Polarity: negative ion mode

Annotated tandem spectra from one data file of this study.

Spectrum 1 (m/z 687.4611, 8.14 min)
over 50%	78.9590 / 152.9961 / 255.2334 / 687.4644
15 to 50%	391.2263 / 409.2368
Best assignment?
[M-H]- of PA 34:2;O, C37H69O9P. (p = 0.97).
Assigned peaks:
- 78.9590: O3P-
- 152.9961: C3H6O5P-
- 255.2334: C16H31O2-
- 391.2263: C19H36O6P-
- 409.2368: C19H38O7P-
- 687.4644: precursor

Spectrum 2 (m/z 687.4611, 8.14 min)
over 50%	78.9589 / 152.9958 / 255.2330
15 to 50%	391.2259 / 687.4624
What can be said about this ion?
[M-H]- of PA 34:2;O, C37H69O9P. (p = 0.96).
Assigned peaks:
- 78.9589: O3P-
- 152.9958: C3H6O5P-
- 255.2330: C16H31O2-
- 391.2259: C19H36O6P-
- 687.4624: precursor

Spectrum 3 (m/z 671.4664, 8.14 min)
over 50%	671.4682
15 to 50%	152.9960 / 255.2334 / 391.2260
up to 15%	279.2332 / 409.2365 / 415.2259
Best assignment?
PA 16:0_18:2, C37H69O8P, [M-H]-; phosphatidic acid by its class-specific fragments. Double-bond positions are not determined.
Assigned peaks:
- 152.9960: C3H6O5P-
- 255.2334: C16H31O2-
- 279.2332: C18H31O2-
- 391.2260: C19H36O6P-
- 409.2365: C19H38O7P-
- 415.2259: C21H36O6P-
- 671.4682: precursor

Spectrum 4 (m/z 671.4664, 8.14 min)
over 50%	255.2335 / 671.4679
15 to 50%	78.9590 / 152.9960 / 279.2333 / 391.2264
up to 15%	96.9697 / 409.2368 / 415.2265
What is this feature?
[M-H]- of PA 16:0_18:2, C37H69O8P (rule-based lipid annotation). Chain lengths come from the fragments; sn-positions and double-bond positions are open.
Assigned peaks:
- 78.9590: O3P-
- 96.9697: H2O4P-
- 152.9960: C3H6O5P-
- 255.2335: C16H31O2-
- 279.2333: C18H31O2-
- 391.2264: C19H36O6P-
- 409.2368: C19H38O7P-
- 415.2265: C21H36O6P-
- 671.4679: precursor

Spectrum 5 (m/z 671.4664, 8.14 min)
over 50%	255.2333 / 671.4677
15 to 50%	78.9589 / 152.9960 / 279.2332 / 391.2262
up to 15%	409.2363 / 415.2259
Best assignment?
phosphatidic acid; PA 16:0_18:2; C37H69O8P; [M-H]-. Double-bond positions are not determined.
Assigned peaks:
- 78.9589: O3P-
- 152.9960: C3H6O5P-
- 255.2333: C16H31O2-
- 279.2332: C18H31O2-
- 391.2262: C19H36O6P-
- 409.2363: C19H38O7P-
- 415.2259: C21H36O6P-
- 671.4677: precursor

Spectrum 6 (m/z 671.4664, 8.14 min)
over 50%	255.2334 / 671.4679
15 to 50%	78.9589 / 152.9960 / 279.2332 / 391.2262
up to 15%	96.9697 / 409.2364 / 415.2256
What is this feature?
Lipid: PA 16:0_18:2 (C37H69O8P, [M-H]-). Double-bond positions are not determined.
Assigned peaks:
- 78.9589: O3P-
- 96.9697: H2O4P-
- 152.9960: C3H6O5P-
- 255.2334: C16H31O2-
- 279.2332: C18H31O2-
- 391.2262: C19H36O6P-
- 409.2364: C19H38O7P-
- 415.2256: C21H36O6P-
- 671.4679: precursor

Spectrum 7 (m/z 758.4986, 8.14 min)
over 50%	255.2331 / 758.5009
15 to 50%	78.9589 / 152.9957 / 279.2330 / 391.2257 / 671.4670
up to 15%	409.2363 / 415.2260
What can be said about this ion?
PS 16:0_18:2, C40H74NO10P, [M-H]-; phosphatidylserine by its class-specific fragments. Chain lengths come from the fragments; sn-positions and double-bond positions are open.
Assigned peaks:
- 78.9589: O3P-
- 152.9957: C3H6O5P-
- 255.2331: C16H31O2-
- 279.2330: C18H31O2-
- 391.2257: C19H36O6P-
- 409.2363: C19H38O7P-
- 415.2260: C21H36O6P-
- 671.4670: C37H68O8P- (loss of C3H5NO2)
- 758.5009: precursor

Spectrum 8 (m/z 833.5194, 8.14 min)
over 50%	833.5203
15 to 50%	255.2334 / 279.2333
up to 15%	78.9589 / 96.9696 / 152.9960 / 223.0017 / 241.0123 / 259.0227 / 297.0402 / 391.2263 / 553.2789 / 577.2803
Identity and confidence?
PI 16:0_18:2, C43H79O13P, [M-H]-; phosphatidylinositol by its class-specific fragments.
Assigned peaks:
- 78.9589: O3P-
- 96.9696: H2O4P-
- 152.9960: C3H6O5P-
- 223.0017: C6H8O7P-
- 241.0123: C6H10O8P-
- 255.2334: C16H31O2-
- 259.0227: C6H12O9P-
- 279.2333: C18H31O2-
- 297.0402: C16H9O6-
- 391.2263: C19H36O6P-
- 553.2789: C25H46O11P-
- 577.2803: C27H46O11P-
- 833.5203: precursor

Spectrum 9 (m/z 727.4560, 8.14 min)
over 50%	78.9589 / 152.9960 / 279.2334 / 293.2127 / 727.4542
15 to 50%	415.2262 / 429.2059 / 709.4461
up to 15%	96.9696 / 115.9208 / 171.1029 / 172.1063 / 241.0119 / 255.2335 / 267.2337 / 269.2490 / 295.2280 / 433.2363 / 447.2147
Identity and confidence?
Likely formula C39H69O10P ([M-H]-, ion C39H68O10P-). Likely class: Glycerophospholipids. (p = 0.99).
Assigned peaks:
- 78.9589: O3P-
- 96.9696: H2O4P-
- 152.9960: C3H6O5P-
- 171.1029: C9H15O3-
- 241.0119: C6H10O8P-
- 255.2335: C16H31O2-
- 267.2337: C17H31O2-
- 269.2490: C17H33O2-
- 279.2334: C18H31O2-
- 293.2127: C18H29O3-
- 295.2280: C18H31O3-
- 415.2262: C21H36O6P-
- 429.2059: C21H34O7P-
- 433.2363: C21H38O7P-
- 447.2147: C21H36O8P-
- 709.4461: C39H66O9P- (loss of H2O)
- 727.4542: precursor

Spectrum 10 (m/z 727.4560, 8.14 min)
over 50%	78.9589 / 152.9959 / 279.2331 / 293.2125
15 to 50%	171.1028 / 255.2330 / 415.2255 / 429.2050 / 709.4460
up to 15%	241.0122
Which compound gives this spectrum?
Likely formula C39H69O10P ([M-H]-, ion C39H68O10P-). Likely class: Glycerophospholipids. (p = 0.99).
Assigned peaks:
- 78.9589: O3P-
- 152.9959: C3H6O5P-
- 171.1028: C9H15O3-
- 241.0122: C6H10O8P-
- 255.2330: C16H31O2-
- 279.2331: C18H31O2-
- 293.2125: C18H29O3-
- 415.2255: C21H36O6P-
- 429.2050: C21H34O7P-
- 709.4460: C39H66O9P- (loss of H2O)

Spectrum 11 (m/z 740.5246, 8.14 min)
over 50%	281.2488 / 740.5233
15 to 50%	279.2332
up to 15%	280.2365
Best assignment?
Likely formula C41H76NO8P ([M-H]-, ion C41H75NO8P-). Likely class: Glycerophospholipids. (p = 0.99).
Assigned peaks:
- 279.2332: C18H31O2-
- 281.2488: C18H33O2-
- 740.5233: precursor

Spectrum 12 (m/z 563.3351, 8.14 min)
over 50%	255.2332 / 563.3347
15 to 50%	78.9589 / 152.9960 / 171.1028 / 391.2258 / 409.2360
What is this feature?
Composition C28H52O9P-; not identified further. Likely class: Glycerophospholipids. (p = 1.00).
Assigned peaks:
- 78.9589: O3P-
- 152.9960: C3H6O5P-
- 171.1028: C9H15O3-
- 255.2332: C16H31O2-
- 391.2258: C19H36O6P-
- 409.2360: C19H38O7P-
- 563.3347: precursor
